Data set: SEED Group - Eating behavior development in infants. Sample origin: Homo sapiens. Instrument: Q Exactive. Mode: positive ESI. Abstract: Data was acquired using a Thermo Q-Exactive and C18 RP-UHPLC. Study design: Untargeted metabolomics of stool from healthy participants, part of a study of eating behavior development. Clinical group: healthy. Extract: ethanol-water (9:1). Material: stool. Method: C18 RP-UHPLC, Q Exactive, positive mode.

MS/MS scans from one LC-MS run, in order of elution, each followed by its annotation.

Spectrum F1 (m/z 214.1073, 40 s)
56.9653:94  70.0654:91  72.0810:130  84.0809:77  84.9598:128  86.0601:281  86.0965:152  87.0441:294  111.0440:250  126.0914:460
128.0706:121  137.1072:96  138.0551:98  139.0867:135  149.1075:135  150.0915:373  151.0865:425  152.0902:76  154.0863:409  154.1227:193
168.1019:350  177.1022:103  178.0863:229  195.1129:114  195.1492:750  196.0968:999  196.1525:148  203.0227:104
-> Peaks explained: 196.0968 C10H14NO3+, 154.0863 C8H12NO2+, 150.0915 C9H12NO+, 126.0914 C7H12NO+. Ion formula C10H16NO4+; adduct and structure open.

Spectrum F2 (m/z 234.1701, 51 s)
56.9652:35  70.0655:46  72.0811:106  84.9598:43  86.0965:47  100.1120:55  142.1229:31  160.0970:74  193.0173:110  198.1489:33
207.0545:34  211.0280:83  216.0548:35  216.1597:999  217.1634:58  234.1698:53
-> Main product ions: 216.1597 C11H22NO3+, 72.0811 C4H10N+. Ion C11H24NO4+, likely [M+H]+ of C11H23NO4; structure open.

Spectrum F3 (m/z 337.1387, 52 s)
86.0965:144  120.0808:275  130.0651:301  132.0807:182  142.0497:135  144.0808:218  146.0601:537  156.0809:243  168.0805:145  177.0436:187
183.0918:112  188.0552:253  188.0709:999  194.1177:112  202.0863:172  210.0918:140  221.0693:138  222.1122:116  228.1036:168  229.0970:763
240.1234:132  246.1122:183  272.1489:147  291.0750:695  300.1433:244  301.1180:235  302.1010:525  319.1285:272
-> Fragments: 302.1010 C16H16NO5+, 229.0970 C13H13N2O2+, 188.0709 C11H10NO2+, 146.0601 C9H8NO+, 130.0651 C9H8N+, 120.0808 C8H10N+. Ion C16H21N2O6+, likely [M+H]+ of C16H20N2O6; structure open.

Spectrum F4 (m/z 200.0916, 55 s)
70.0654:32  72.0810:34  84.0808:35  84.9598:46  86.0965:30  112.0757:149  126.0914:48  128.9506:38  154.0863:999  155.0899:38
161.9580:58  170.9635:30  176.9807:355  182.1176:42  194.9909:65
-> Assigned ions: 154.0863 C8H12NO2+, 126.0914 C7H12NO+, 112.0757 C6H10NO+. Ion formula C9H14NO4+; adduct and structure open.
Structure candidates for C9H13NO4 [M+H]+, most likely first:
0.33 1-(2-oxopropanoyl)piperidine-2-carboxylic acid, CC(=O)C(=O)N1CCCCC1C(=O)O
0.05 1-(2-oxobutanoyl)pyrrolidine-2-carboxylic acid, CCC(=O)C(=O)N1CCCC1C(=O)O
0.62 not listed

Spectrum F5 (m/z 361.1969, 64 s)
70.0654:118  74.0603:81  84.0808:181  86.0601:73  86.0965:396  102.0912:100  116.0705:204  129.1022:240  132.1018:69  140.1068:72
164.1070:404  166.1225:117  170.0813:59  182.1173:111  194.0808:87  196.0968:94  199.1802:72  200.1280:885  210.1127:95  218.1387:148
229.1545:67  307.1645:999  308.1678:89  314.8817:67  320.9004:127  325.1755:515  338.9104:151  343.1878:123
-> Fragments: 325.1755 C16H25N2O5+, 307.1645 C16H23N2O4+, 200.1280 C10H18NO3+. Ion C16H29N2O7+, likely [M+H]+ of C16H28N2O7; structure open.

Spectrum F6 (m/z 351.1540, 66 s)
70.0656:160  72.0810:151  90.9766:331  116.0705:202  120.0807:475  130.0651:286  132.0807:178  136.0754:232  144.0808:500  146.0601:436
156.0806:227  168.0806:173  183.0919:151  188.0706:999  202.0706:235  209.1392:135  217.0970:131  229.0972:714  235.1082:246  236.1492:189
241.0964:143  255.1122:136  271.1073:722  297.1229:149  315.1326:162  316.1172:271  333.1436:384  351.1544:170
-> Fragment formulas: 271.1073 C15H15N2O3+, 229.0972 C13H13N2O2+, 188.0706 C11H10NO2+, 146.0601 C9H8NO+, 144.0808 C10H10N+, 120.0807 C8H10N+. Ion C17H23N2O6+, likely [M+H]+ of C17H22N2O6; structure open.

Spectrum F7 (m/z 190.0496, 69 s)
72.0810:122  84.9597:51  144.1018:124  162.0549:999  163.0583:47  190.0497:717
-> Ion C10H8NO3+, likely [M+H]+ of C10H7NO3; structure open.
Structure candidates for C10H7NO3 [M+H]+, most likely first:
0.30 Kynurenic acid, O=C(O)c1cc(=O)c2ccccc2[nH]1
0.05 8-hydroxy-2-quinolinecarboxylic acid, O=C(O)c1ccc2cccc(O)c2n1
0.65 not listed

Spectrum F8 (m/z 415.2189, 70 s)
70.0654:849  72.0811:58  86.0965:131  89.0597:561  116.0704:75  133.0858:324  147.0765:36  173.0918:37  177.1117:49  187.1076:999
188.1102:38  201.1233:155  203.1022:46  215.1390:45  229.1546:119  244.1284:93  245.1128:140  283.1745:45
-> Assigned ions: 201.1233 C9H17N2O3+, 187.1076 C8H15N2O3+, 89.0597 C4H9O2+, 70.0654 C4H8N+. Ion C18H31N4O7+, likely [M+H]+ of C18H30N4O7; structure open.
